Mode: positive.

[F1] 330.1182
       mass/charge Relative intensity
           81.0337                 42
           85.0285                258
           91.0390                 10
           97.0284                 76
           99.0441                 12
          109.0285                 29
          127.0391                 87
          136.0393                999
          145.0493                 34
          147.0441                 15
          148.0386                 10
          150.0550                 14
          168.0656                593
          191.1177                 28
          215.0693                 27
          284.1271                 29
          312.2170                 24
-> Composition C14H20NO8+; not identified further. It comes off at 2.4 min.
Peak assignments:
- 81.0337 C5H5O+
- 85.0285 C4H5O2+
- 97.0284 C5H5O2+
- 127.0391 C6H7O3+
- 136.0393 C7H6NO2+ loss of C7H14O6
- 168.0656 C8H10NO3+ loss of C6H10O5

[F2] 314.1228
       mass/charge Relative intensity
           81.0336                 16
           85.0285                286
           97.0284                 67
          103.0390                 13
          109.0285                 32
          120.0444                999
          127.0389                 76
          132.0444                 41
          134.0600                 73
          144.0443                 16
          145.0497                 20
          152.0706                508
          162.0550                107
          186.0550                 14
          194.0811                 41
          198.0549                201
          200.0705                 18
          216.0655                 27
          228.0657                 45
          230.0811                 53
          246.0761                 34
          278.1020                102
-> Likely formula C14H19NO7 ([M+H]+, ion C14H20NO7+). Likely class: Benzene and substituted derivatives. It comes off at 2.4 min.
Peak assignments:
- 85.0285 C4H5O2+
- 97.0284 C5H5O2+
- 120.0444 C7H6NO+ loss of C7H14O6
- 127.0389 C6H7O3+ loss of C8H13NO4
- 132.0444 C8H6NO+ loss of C6H14O6
- 134.0600 C8H8NO+ loss of C6H12O6
- 152.0706 C8H10NO2+ loss of C6H10O5
- 162.0550 C9H8NO2+ loss of C5H12O5
- 194.0811 C10H12NO3+ loss of C4H8O4
- 198.0549 C12H8NO2+ loss of C2H12O5
- 228.0657 C13H10NO3+ loss of CH10O4
- 230.0811 C13H12NO3+ loss of CH8O4
- 278.1020 C14H16NO5+ loss of 2 H2O
Chance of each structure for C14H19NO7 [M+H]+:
- COC(=O)c1ccccc1NC1OC(CO)C(O)C(O)C1O (in silico), p=13%
- something else, p=87%

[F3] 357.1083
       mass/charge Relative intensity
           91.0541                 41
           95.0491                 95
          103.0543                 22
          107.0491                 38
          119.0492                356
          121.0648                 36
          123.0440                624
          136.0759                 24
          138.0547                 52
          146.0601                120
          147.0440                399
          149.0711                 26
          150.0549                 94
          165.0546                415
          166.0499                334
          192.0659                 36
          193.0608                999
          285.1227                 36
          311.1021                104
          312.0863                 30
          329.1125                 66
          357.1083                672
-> Likely formula C18H16N2O6 ([M+H]+, ion C18H17N2O6+). Likely class: Carboxylic acids and derivatives. It comes off at 2.4 min.
Peak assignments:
- 91.0541 C7H7+
- 95.0491 C6H7O+
- 119.0492 C8H7O+
- 123.0440 C7H7O2+
- 138.0547 C7H8NO2+
- 146.0601 C9H8NO+
- 147.0440 C9H7O2+
- 150.0549 C8H8NO2+
- 165.0546 C9H9O3+ loss of C9H8N2O3
- 166.0499 C8H8NO3+ loss of C10H9NO3
- 193.0608 C9H9N2O3+ loss of C9H8O3
- 311.1021 C17H15N2O4+ loss of CH2O2
- 329.1125 C17H17N2O5+ loss of CO
- 357.1083 C18H17N2O6+ (precursor)

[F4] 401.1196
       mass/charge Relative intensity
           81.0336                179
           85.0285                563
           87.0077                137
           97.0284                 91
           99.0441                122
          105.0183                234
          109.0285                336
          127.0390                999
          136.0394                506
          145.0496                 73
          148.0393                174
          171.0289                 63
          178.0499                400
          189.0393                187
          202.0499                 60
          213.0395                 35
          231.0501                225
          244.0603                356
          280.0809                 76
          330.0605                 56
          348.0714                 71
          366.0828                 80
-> Likely formula C16H17NO10 ([M+NH4]+, ion C16H21N2O10+). It comes off at 2.4 min.
Peak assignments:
- 81.0336 C5H5O+
- 85.0285 C4H5O2+
- 87.0077 C3H3O3+
- 97.0284 C5H5O2+
- 99.0441 C5H7O2+
- 105.0183 C3H5O4+
- 109.0285 C6H5O2+
- 127.0390 C6H7O3+
- 136.0394 C7H6NO2+
- 145.0496 C6H9O4+
- 148.0393 C8H6NO2+
- 171.0289 C7H7O5+
- 178.0499 C9H8NO3+
- 189.0393 C7H9O6+
- 202.0499 C11H8NO3+ loss of C5H13NO7
- 231.0501 C9H11O7+ loss of C7H10N2O3
- 244.0603 C13H10NO4+ loss of C3H11NO6
- 280.0809 C13H14NO6+ loss of C3H7NO4
- 330.0605 C16H12NO7+ loss of H9NO3
- 348.0714 C16H14NO8+ loss of 2 H2O + NH3
- 366.0828 C16H16NO9+ loss of H2O + NH3

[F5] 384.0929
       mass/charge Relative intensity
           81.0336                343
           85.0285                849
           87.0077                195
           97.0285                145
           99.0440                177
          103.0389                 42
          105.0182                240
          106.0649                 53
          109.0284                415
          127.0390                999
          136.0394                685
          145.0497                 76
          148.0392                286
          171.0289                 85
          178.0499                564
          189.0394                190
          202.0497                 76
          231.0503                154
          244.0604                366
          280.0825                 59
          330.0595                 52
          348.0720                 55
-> Composition C16H18NO10+; not identified further. It comes off at 2.4 min.
Peak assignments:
- 81.0336 C5H5O+
- 85.0285 C4H5O2+
- 87.0077 C3H3O3+
- 97.0285 C5H5O2+
- 99.0440 C5H7O2+
- 103.0389 C4H7O3+
- 105.0182 C3H5O4+
- 106.0649 C7H8N+
- 109.0284 C6H5O2+
- 127.0390 C6H7O3+
- 136.0394 C7H6NO2+
- 145.0497 C6H9O4+
- 148.0392 C8H6NO2+
- 171.0289 C7H7O5+
- 178.0499 C9H8NO3+
- 189.0394 C7H9O6+ loss of C9H9NO4
- 202.0497 C11H8NO3+ loss of C5H10O7
- 231.0503 C9H11O7+ loss of C7H7NO3
- 244.0604 C13H10NO4+ loss of C3H8O6
- 280.0825 C13H14NO6+ loss of C3H4O4
- 330.0595 C16H12NO7+ loss of 3 H2O
- 348.0720 C16H14NO8+ loss of 2 H2O

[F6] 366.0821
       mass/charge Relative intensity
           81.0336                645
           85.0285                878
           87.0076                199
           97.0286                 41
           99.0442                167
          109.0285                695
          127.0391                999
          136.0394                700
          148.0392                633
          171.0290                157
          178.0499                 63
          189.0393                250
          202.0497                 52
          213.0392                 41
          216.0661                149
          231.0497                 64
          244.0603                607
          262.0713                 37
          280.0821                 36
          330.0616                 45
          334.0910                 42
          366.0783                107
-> Composition C16H16NO9+; not identified further. This ion alone may not settle the call. It comes off at 2.4 min.
Peak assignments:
- 81.0336 C5H5O+
- 85.0285 C4H5O2+
- 87.0076 C3H3O3+
- 97.0286 C5H5O2+
- 99.0442 C5H7O2+
- 109.0285 C6H5O2+
- 127.0391 C6H7O3+
- 136.0394 C7H6NO2+
- 148.0392 C8H6NO2+
- 171.0290 C7H7O5+ loss of C9H9NO4
- 178.0499 C9H8NO3+ loss of C7H8O6
- 189.0393 C7H9O6+ loss of C9H7NO3
- 202.0497 C11H8NO3+ loss of C5H8O6
- 213.0392 C9H9O6+ loss of C7H7NO3
- 216.0661 C12H10NO3+ loss of C4H6O6
- 231.0497 C9H11O7+ loss of C7H5NO2
- 244.0603 C13H10NO4+ loss of C3H6O5
- 330.0616 C16H12NO7+ loss of 2 H2O
- 366.0783 C16H16NO9+ (precursor)

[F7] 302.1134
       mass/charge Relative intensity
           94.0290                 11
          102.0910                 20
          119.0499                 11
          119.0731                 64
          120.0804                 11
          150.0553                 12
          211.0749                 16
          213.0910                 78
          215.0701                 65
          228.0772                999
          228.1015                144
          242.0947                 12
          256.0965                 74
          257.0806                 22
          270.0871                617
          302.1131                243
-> Level 4: C15H15N3O4 | [M+H]+. It comes off at 2.5 min.
Peak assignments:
- 213.0910 C14H13O2+ loss of CH3N3O2
- 215.0701 C13H11O3+ loss of C2H5N3O
- 228.0772 C12H10N3O2+ loss of C3H6O2
- 228.1015 C14H14NO2+ loss of CH2N2O2
- 270.0871 C14H12N3O3+ loss of CH4O
- 302.1131 C15H16N3O4+ (precursor)

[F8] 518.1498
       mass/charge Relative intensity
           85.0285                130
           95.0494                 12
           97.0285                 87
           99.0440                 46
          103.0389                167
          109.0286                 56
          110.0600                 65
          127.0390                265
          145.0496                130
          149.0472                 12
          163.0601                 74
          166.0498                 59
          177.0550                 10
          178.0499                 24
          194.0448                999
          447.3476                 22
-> Composition C21H28NO14+; not identified further. Likely class: Saccharolipids. It comes off at 2.5 min.
Peak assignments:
- 85.0285 C4H5O2+
- 97.0285 C5H5O2+
- 99.0440 C5H7O2+
- 103.0389 C4H7O3+
- 109.0286 C6H5O2+
- 110.0600 C6H8NO+
- 127.0390 C6H7O3+
- 145.0496 C6H9O4+
- 163.0601 C6H11O5+
- 166.0498 C8H8NO3+
- 194.0448 C9H8NO4+

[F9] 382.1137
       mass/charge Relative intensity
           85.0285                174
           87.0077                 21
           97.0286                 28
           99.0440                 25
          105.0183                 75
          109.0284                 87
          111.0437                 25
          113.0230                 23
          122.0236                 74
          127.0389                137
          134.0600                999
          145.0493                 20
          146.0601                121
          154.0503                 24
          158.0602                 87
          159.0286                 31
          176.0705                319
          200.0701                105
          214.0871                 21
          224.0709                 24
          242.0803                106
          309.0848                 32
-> Likely formula C17H19NO9 ([M+H]+, ion C17H20NO9+). It comes off at 2.5 min.
Peak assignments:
- 85.0285 C4H5O2+
- 105.0183 C3H5O4+
- 109.0284 C6H5O2+
- 122.0236 C6H4NO2+
- 127.0389 C6H7O3+
- 134.0600 C8H8NO+
- 146.0601 C9H8NO+
- 158.0602 C10H8NO+
- 176.0705 C10H10NO2+
- 200.0701 C12H10NO2+ loss of C5H10O7
- 242.0803 C14H12NO3+ loss of C3H8O6
Chance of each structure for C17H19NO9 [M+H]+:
- O=C(O)CC(=O)OCC1OC(Oc2c[nH]c3ccccc23)C(O)C(O)C1O (in silico), p=15%
- something else, p=85%

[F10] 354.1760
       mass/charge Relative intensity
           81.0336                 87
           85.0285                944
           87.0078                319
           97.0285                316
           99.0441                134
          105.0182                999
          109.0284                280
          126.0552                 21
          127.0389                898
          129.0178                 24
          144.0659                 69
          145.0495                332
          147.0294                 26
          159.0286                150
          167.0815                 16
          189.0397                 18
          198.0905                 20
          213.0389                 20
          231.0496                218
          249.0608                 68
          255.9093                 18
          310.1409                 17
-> Likely formula C14H24O9 ([M+NH4]+, ion C14H28NO9+). It comes off at 2.6 min.
Peak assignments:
- 81.0336 C5H5O+
- 85.0285 C4H5O2+
- 87.0078 C3H3O3+
- 97.0285 C5H5O2+
- 99.0441 C5H7O2+
- 105.0182 C3H5O4+
- 109.0284 C6H5O2+
- 127.0389 C6H7O3+
- 145.0495 C6H9O4+
- 159.0286 C6H7O5+ loss of C8H21NO4
Chance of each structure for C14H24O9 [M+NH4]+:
- CC(C)CCOC1OC(COC(=O)CC(=O)O)C(O)C(O)C1O (in silico), p=7%
- CCCCCOC1OC(COC(=O)CC(=O)O)C(O)C(O)C1O (in silico), p=5%
- something else, p=88%

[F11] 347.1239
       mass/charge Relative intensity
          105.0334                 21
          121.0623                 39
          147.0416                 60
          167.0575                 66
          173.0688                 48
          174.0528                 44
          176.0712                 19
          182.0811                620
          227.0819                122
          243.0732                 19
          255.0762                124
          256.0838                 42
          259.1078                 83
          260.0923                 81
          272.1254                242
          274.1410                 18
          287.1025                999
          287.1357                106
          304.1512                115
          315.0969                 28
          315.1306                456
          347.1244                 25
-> Likely formula C17H18N2O6 ([M+H]+, ion C17H19N2O6+). It comes off at 2.6 min.
Peak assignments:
- 182.0811 C9H12NO3+ loss of C8H7NO3
- 227.0819 C13H11N2O2+ loss of C4H8O4
- 255.0762 C14H11N2O3+ loss of C3H8O3
- 259.1078 C14H15N2O3+ loss of C3H4O3
- 260.0923 C14H14NO4+ loss of C3H5NO2
- 287.1025 C15H15N2O4+ loss of C2H4O2
- 347.1244 C17H19N2O6+ (precursor)

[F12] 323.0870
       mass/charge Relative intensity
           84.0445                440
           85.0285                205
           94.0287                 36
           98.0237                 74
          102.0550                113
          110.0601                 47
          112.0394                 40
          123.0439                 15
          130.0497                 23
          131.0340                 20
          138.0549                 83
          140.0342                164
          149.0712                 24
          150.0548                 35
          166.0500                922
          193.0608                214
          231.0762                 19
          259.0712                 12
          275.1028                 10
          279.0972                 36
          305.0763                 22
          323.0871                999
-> Ion C14H15N2O7+; neutral C14H14N2O7, RDBE 9; structure open. It comes off at 2.7 min.
Peak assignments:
- 84.0445 C4H6NO+
- 85.0285 C4H5O2+
- 98.0237 C4H4NO2+
- 102.0550 C4H8NO2+
- 110.0601 C6H8NO+
- 112.0394 C5H6NO2+
- 138.0549 C7H8NO2+ loss of C7H7NO5
- 140.0342 C6H6NO3+ loss of C8H9NO4
- 166.0500 C8H8NO3+ loss of C6H7NO4
- 193.0608 C9H9N2O3+ loss of C5H6O4
- 323.0871 C14H15N2O7+ (precursor)

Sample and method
Source: Zea mays, Bacillus subtilis
Acquired on: Q-Exactive
Preparation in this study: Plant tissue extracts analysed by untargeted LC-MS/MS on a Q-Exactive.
Sample: material: sprout; time: time point T3
Dataset: Corn Time Laps II
MassIVE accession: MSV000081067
